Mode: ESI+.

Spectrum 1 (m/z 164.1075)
m=164.1072 h=100 <C10H14NO+ (precursor)>
m=147.1048 h=6 <C10H13N+•>
m=146.0966 h=21 <C10H12N+ (loss of H2O)>
m=144.1095 h=1
m=132.0809 h=18 <C9H10N+ (loss of CH4O)>
m=123.0806 h=9 <C8H11O+ (loss of C2H3N)>
m=121.0888 h=13 <C8H11N+•>
m=120.0807 h=2 <C8H10N+ (loss of C2H4O)>
m=119.0857 h=2 <C9H11+ (loss of CH3NO)>
m=108.0575 h=1
m=107.0856 h=3 <C8H11+ (loss of C2H3NO)>
m=107.0730 h=1
m=106.0653 h=2 <C7H8N+ (loss of C3H6O)>
m=105.0700 h=5 <C8H9+ (loss of C2H5NO)>
m=95.0855 h=3 <C7H11+ (loss of C3H3NO)>
m=91.0608 h=2
m=91.0544 h=3 <C7H7+ (loss of C3H7NO)>
m=79.0543 h=2 <C6H7+ (loss of C4H7NO)>
m=67.0544 h=1 <C5H7+ (loss of C5H7NO)>
m=58.0290 h=3 <C2H4NO+>
Result: The ion is C10H14NO+. Likely class: Benzene and substituted derivatives. Eluted at 4.8 min.

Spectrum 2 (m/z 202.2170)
m=202.2168 h=100 <C12H28NO+ (precursor)>
m=165.2091 h=7
m=114.9570 h=8
m=62.0602 h=10 <C2H8NO+>
m=60.8977 h=7
m=57.0702 h=15 <C4H9+>
Result: The ion is C12H28NO+. Eluted at 5.4 min.
Possible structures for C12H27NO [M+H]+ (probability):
2-(8-methylnonoxy)ethanamine, CC(C)CCCCCCCOCCN: 0.10
2-(7-methylnonoxy)ethanamine, CCC(C)CCCCCCOCCN: 0.04
not listed: 0.86

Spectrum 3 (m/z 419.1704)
m=270.7349 h=4
m=265.1072 h=5 <C14H17O5+>
m=149.0234 h=21 <C8H5O3+>
m=119.0494 h=100 <C8H7O+>
m=85.1012 h=10 <C6H13+>
m=71.0855 h=19 <C5H11+>
m=57.0702 h=11 <C4H9+>
Result: Ion formula probably C22H27O8+. Another ion of the same compound would help confirm this. Eluted at 5.7 min.

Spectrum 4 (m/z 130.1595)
m=130.1592 h=100 <C8H20N+ (precursor)>
m=88.1122 h=54 <C5H14N+ (loss of C3H6)>
m=87.0039 h=3
m=84.0808 h=4
m=74.0965 h=5 <C4H12N+ (loss of C4H8)>
m=74.0236 h=3
m=57.0702 h=4 <C4H9+ (loss of C4H11N)>
Result: The ion is C8H20N+. Eluted at 4.6 min.

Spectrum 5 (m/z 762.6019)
m=264.1847 h=5
m=184.0737 h=100 <C5H15NO4P+>
m=124.9998 h=24 <C2H6O4P+>
m=86.0965 h=39 <C5H12N+>
m=60.0810 h=6 <C3H10N+>
Result: Fragments are those of a phosphatidylcholine. Mass fits PC 34:0, C42H84NO8P, as [M+H]+. Eluted at 5.1 min.

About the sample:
Sample origin: Homo sapiens
Mass spectrometer: Q Exactive
Run details: treatment: before Trikafta; clinical group: cystic fibrosis
Title: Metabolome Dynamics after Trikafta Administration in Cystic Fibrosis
